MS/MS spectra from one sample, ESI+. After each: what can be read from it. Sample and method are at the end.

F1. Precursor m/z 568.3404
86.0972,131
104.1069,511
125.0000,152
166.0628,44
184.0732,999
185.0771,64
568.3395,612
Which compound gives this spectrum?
Fragments are those of a lysophosphatidylcholine. Mass fits LPC 22:6, C30H50NO7P, as [M+H]+. Eluted at 9.4 min.
Annotated peaks: 86.0972 C5H12N+; 104.1069 C5H14NO+; 125.0000 C2H6O4P+; 166.0628 C5H13NO3P+; 184.0732 C5H15NO4P+; 568.3395 precursor

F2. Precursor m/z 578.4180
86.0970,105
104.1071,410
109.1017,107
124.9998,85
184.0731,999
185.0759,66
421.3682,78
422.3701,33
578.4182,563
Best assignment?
Lipid: LPC 22:1 (C30H60NO7P, [M+H]+). Eluted at 13.7 min.
Annotated peaks: 86.0970 C5H12N+; 104.1071 C5H14NO+; 109.1017 C8H13+; 124.9998 C2H6O4P+; 184.0731 C5H15NO4P+; 421.3682 C27H49O3+ (C3H12NO4P lost); 578.4182 precursor

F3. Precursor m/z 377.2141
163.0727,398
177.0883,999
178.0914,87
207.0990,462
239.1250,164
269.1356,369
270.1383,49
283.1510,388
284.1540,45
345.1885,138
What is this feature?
Level 3: C14H28N6O6 | [M+H]+ | COCN(CO)c1nc(N(COC)COC)nc(N(COC)COC)n1 or isomer. Eluted at 6.0 min.
Annotated peaks: 163.0727 C6H7N6+; 177.0883 C7H9N6+; 239.1250 C8H19N2O6+ (C6H10N4 lost); 283.1510 C11H19N6O3+ (C3H10O3 lost)

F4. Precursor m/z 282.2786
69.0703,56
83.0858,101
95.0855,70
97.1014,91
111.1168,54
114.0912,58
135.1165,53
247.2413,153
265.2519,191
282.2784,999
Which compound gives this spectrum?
Composition C18H36NO+; not identified further. Likely class: Fatty Acyls. Eluted at 14.0 min.
Annotated peaks: 69.0703 C5H9+; 83.0858 C6H11+ (C12H25NO lost); 95.0855 C7H11+ (C11H25NO lost); 97.1014 C7H13+ (C11H23NO lost); 111.1168 C8H15+ (C10H21NO lost); 114.0912 C6H12NO+ (C12H24 lost); 135.1165 C10H15+ (C8H21NO lost); 247.2413 C18H31+ (H2O + NH3 lost); 265.2519 C18H33O+ (NH3 lost); 282.2784 precursor

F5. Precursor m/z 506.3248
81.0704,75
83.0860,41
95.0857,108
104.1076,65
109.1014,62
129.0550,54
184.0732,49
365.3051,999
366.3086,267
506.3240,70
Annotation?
Level 3: LPE 20:2 | C25H48NO7P | [M+H]+. Eluted at 11.1 min.
Annotated peaks: 81.0704 C6H9+; 83.0860 C6H11+; 95.0857 C7H11+; 109.1014 C8H13+; 129.0550 C6H9O3+; 365.3051 C23H41O3+ (C2H8NO4P lost); 506.3240 precursor

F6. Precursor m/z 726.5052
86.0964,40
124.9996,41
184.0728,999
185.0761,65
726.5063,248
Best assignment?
PC 32:4, C40H72NO8P, [M+H]+; phosphatidylcholine by its class-specific fragments. Eluted at 16.7 min.
Annotated peaks: 86.0964 C5H12N+; 124.9996 C2H6O4P+; 184.0728 C5H15NO4P+; 726.5063 precursor

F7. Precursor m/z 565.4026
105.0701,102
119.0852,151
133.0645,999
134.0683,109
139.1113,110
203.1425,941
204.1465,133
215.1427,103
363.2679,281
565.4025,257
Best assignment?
[M+H]+, C40H52O2, CC(C=CC=C(C)C=CC1=C(C)C(=O)CCC1(C)C)=CC=CC=C(C)C=CC=C(C)C=CC1=C(C)C(=O)CCC1(C)C, Canthaxanthin (Euglenanone) [level 2]. Eluted at 17.8 min.
Annotated peaks: 105.0701 C8H9+; 119.0852 C9H11+; 133.0645 C9H9O+; 139.1113 C9H15O+; 203.1425 C14H19O+; 215.1427 C15H19O+; 565.4025 precursor

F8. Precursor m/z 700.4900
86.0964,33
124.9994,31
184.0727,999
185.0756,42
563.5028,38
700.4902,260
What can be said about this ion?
PC 30:3, C38H70NO8P, [M+H]+; phosphatidylcholine by its class-specific fragments. Eluted at 16.2 min.
Annotated peaks: 184.0727 C5H15NO4P+; 700.4902 precursor

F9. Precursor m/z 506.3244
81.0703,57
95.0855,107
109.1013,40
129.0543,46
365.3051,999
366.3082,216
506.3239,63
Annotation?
lysophosphatidylethanolamine; LPE 20:2; C25H48NO7P; [M+H]+. Eluted at 24.5 min.
Annotated peaks: 81.0703 C6H9+; 95.0855 C7H11+; 109.1013 C8H13+; 129.0543 C6H9O3+; 365.3051 C23H41O3+ (C2H8NO4P lost); 506.3239 precursor

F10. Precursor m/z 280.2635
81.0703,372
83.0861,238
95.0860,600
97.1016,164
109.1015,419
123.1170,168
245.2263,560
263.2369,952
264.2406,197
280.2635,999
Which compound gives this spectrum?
Composition C18H34NO+; not identified further. Eluted at 12.9 min.
Annotated peaks: 81.0703 C6H9+ (C12H25NO lost); 83.0861 C6H11+ (C12H23NO lost); 95.0860 C7H11+ (C11H23NO lost); 97.1016 C7H13+ (C11H21NO lost); 109.1015 C8H13+ (C10H21NO lost); 123.1170 C9H15+ (C9H19NO lost); 245.2263 C18H29+ (H2O + NH3 lost); 263.2369 C18H31O+ (NH3 lost); 280.2635 precursor

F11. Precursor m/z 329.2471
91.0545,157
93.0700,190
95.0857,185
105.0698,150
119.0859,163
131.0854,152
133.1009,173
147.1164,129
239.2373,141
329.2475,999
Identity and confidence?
Composition C22H33O2+; not identified further. Likely class: Fatty Acyls. Eluted at 14.2 min.
Annotated peaks: 91.0545 C7H7+; 93.0700 C7H9+; 95.0857 C7H11+; 105.0698 C8H9+; 119.0859 C9H11+; 131.0854 C10H11+ (C12H22O2 lost); 133.1009 C10H13+ (C12H20O2 lost); 147.1164 C11H15+ (C11H18O2 lost); 329.2475 precursor

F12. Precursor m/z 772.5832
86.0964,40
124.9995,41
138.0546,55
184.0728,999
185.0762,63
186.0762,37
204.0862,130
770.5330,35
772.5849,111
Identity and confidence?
Composition C43H83NO8P+; not identified further. Likely class: Glycerophospholipids. Eluted at 17.9 min.
Annotated peaks: 86.0964 C5H12N+; 124.9995 C2H6O4P+; 138.0546 C7H8NO2+; 184.0728 C5H15NO4P+; 204.0862 C8H14NO5+; 772.5849 precursor

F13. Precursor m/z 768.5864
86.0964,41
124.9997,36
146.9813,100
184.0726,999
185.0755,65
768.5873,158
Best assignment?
Composition C44H83NO7P+; not identified further. Likely class: Glycerophospholipids. Eluted at 16.9 min.
Annotated peaks: 86.0964 C5H12N+; 184.0726 C5H15NO4P+; 768.5873 precursor

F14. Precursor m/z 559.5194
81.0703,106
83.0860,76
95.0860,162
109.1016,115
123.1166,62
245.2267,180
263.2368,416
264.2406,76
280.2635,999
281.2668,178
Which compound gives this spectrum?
Composition C36H67N2O2+; not identified further. Eluted at 12.9 min.
Annotated peaks: 81.0703 C6H9+; 83.0860 C6H11+; 95.0860 C7H11+; 109.1016 C8H13+; 123.1166 C9H15+; 245.2267 C18H29+; 263.2368 C18H31O+; 280.2635 C18H34NO+

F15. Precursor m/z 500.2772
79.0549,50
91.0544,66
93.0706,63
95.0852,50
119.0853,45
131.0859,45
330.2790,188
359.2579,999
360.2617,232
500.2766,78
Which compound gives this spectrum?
LPE 20:5, C25H42NO7P, [M+H]+; lysophosphatidylethanolamine by its class-specific fragments. Eluted at 8.7 min.
Annotated peaks: 79.0549 C6H7+; 91.0544 C7H7+; 93.0706 C7H9+; 95.0852 C7H11+; 119.0853 C9H11+; 131.0859 C10H11+; 330.2790 C22H36NO+ (C3H7O6P lost); 359.2579 C23H35O3+ (C2H8NO4P lost); 500.2766 precursor

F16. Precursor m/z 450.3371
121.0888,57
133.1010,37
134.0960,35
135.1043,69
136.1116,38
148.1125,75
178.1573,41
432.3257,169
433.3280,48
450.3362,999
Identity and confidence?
Ion formula probably C30H44NO2+. Eluted at 7.2 min.
Annotated peaks: 121.0888 C8H11N+•; 133.1010 C10H13+; 134.0960 C9H12N+; 135.1043 C9H13N+•; 136.1116 C9H14N+; 148.1125 C10H14N+; 432.3257 C30H42NO+ (H2O lost); 450.3362 precursor

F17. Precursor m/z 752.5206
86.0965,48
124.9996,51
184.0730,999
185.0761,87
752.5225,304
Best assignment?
PC 34:5, C42H74NO8P, [M+H]+; phosphatidylcholine by its class-specific fragments. Eluted at 17.1 min.
Annotated peaks: 86.0965 C5H12N+; 124.9996 C2H6O4P+; 184.0730 C5H15NO4P+; 752.5225 precursor

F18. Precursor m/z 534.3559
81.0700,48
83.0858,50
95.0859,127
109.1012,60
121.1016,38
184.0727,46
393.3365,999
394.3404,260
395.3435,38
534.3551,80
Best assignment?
Fragments are those of a lysophosphatidylethanolamine. Mass fits LPE 22:2, C27H52NO7P, as [M+H]+. Eluted at 12.5 min.
Annotated peaks: 81.0700 C6H9+; 83.0858 C6H11+; 95.0859 C7H11+; 109.1012 C8H13+; 393.3365 C25H45O3+ (C2H8NO4P lost); 534.3551 precursor

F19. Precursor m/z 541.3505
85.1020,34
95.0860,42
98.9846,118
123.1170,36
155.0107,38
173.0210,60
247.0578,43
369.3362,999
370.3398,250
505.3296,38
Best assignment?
Composition C26H54O9P+; not identified further. Eluted at 12.1 min.
Annotated peaks: 95.0860 C7H11+; 98.9846 H4O4P+; 173.0210 C3H10O6P+; 247.0578 C6H16O8P+; 369.3362 C23H45O3+ (C3H9O6P lost)

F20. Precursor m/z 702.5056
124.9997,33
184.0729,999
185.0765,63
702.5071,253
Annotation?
Lipid: PC 30:2 (C38H72NO8P, [M+H]+). Eluted at 16.9 min.
Annotated peaks: 184.0729 C5H15NO4P+; 702.5071 precursor

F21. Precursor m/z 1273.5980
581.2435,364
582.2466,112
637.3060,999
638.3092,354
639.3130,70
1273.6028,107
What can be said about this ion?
No confident match or formula. Eluted at 15.0 min.

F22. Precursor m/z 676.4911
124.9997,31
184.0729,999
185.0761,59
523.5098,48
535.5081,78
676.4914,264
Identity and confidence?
Lipid: PC 28:1 (C36H70NO8P, [M+H]+). Eluted at 16.6 min.
Annotated peaks: 184.0729 C5H15NO4P+; 523.5098 C34H67O3+ (C2H4NO5P lost); 535.5081 C35H67O3+ (CH4NO5P lost); 676.4914 precursor

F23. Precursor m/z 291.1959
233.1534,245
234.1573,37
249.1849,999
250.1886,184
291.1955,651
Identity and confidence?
Composition C18H27O3+; not identified further. Eluted at 9.4 min.
Structure candidates, most likely first: 0.08 COC(=O)CC(O)c1cc(C(C)(C)C)c(O)c(C(C)(C)C)c1 as [M+H-H2O]+; 0.05 1-(3,5-ditert-butyl-4-hydroxyphenyl)butane-1,3-dione, CC(=O)CC(=O)c1cc(C(C)(C)C)c(O)c(C(C)(C)C)c1 as [M+H]+; 0.87 other
Annotated peaks: 233.1534 C15H21O2+ (C3H6O lost); 249.1849 C16H25O2+ (C2H2O lost); 291.1955 precursor

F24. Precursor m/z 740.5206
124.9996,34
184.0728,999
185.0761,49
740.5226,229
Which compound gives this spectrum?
Composition C41H75NO8P+; not identified further. Likely class: Glycerophospholipids. Eluted at 17.1 min.
Annotated peaks: 184.0728 C5H15NO4P+; 740.5226 precursor

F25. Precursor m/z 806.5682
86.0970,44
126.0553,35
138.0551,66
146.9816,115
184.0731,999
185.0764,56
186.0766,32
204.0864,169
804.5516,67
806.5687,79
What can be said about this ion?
Ion C46H81NO8P+, likely [M+H]+ of C46H80NO8P; structure open. Likely class: Glycerophospholipids. Eluted at 21.7 min.
Annotated peaks: 86.0970 C5H12N+; 138.0551 C7H8NO2+; 184.0731 C5H15NO4P+; 204.0864 C8H14NO5+; 806.5687 precursor

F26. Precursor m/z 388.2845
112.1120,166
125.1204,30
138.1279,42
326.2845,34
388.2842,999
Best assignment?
Composition C24H38NO3+; not identified further. Eluted at 5.9 min.
Annotated peaks: 112.1120 C7H14N+; 138.1279 C9H16N+; 326.2845 C23H36N+ (CH2O3 lost); 388.2842 precursor

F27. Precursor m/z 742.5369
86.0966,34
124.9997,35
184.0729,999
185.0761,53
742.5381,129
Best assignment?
Composition C41H77NO8P+; not identified further. Likely class: Glycerophospholipids. Eluted at 17.8 min.
Annotated peaks: 184.0729 C5H15NO4P+; 742.5381 precursor

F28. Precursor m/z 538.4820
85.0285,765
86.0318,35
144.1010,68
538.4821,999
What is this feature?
Composition C33H64NO4+; not identified further. Likely class: Fatty Acyls. Eluted at 17.3 min.
Annotated peaks: 85.0285 C4H5O2+; 538.4821 precursor

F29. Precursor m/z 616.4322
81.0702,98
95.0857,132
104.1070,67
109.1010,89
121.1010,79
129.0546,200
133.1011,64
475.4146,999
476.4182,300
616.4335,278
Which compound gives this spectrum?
Composition C33H63NO7P+; not identified further. Likely class: Glycerophospholipids. Eluted at 16.1 min.
Annotated peaks: 81.0702 C6H9+; 95.0857 C7H11+; 104.1070 C5H14NO+; 109.1010 C8H13+; 121.1010 C9H13+; 129.0546 C6H9O3+; 133.1011 C10H13+; 475.4146 C31H55O3+ (C2H8NO4P lost); 616.4335 precursor

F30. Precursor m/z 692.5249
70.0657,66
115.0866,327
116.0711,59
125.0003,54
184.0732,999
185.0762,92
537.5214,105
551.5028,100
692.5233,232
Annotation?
Composition C37H75NO8P+; not identified further. Likely class: Glycerophospholipids. Eluted at 24.8 min.
Annotated peaks: 70.0657 C4H8N+; 116.0711 C5H10NO2+; 125.0003 C2H6O4P+; 184.0732 C5H15NO4P+; 551.5028 C35H67O4+ (C2H8NO4P lost); 692.5233 precursor

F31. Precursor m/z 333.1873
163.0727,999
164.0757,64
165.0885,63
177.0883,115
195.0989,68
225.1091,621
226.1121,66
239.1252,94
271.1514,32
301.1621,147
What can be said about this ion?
Ion C12H25N6O5+, likely [M+H]+ of C12H24N6O5; structure open. Eluted at 5.4 min.
Structure candidates for C12H24N6O5 [M+H]+, most likely first: 0.47 COCN(COC)c1nc(NCO)nc(N(COC)COC)n1; 0.30 COCNc1nc(N(CO)COC)nc(N(COC)COC)n1; 0.23 other
Annotated peaks: 163.0727 C6H7N6+ (C6H18O5 lost); 165.0885 C6H9N6+ (C6H16O5 lost); 195.0989 C6H15N2O5+ (C6H10N4 lost); 239.1252 C9H15N6O2+ (C3H10O3 lost); 301.1621 C11H21N6O4+ (CH4O lost)

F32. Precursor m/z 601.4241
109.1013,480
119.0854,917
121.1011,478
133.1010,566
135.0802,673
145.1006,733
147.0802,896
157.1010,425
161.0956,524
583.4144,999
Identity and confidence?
Composition C40H57O4+; not identified further. Eluted at 14.8 min.
Annotated peaks: 109.1013 C8H13+; 119.0854 C9H11+; 121.1011 C9H13+; 133.1010 C10H13+; 135.0802 C9H11O+; 145.1006 C11H13+; 147.0802 C10H11O+; 157.1010 C12H13+; 161.0956 C11H13O+; 583.4144 C40H55O3+ (H2O lost)

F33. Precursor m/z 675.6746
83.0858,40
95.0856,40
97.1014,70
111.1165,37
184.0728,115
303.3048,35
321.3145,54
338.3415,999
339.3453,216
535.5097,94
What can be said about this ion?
Composition C44H87N2O2+; not identified further. Likely class: Fatty Acyls. Eluted at 16.9 min.
Annotated peaks: 83.0858 C6H11+; 97.1014 C7H13+; 321.3145 C22H41O+; 338.3415 C22H44NO+

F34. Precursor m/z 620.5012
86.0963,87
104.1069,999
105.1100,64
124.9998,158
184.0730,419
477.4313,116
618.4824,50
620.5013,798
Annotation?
Lipid LPC O-26:1 (C34H70NO6P, [M+H]+); chains and positions are not fixed. Eluted at 17.7 min.
Annotated peaks: 86.0963 C5H12N+; 104.1069 C5H14NO+; 124.9998 C2H6O4P+; 184.0730 C5H15NO4P+; 477.4313 C31H57O3+ (C3H14NO3P lost); 620.5013 precursor

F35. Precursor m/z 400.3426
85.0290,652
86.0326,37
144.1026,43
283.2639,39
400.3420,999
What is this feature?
Composition C23H46NO4+; not identified further. Eluted at 12.0 min.
Annotated peaks: 85.0290 C4H5O2+; 144.1026 C7H14NO2+; 283.2639 C18H35O2+ (C5H11NO2 lost); 400.3420 precursor

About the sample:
Sample origin: Ianthella (sponge)
Method: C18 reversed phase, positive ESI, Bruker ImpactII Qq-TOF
Material: frozen sponge tissue
Setting: Guam
Extract: dichloromethane-methanol (1:1)
Dataset: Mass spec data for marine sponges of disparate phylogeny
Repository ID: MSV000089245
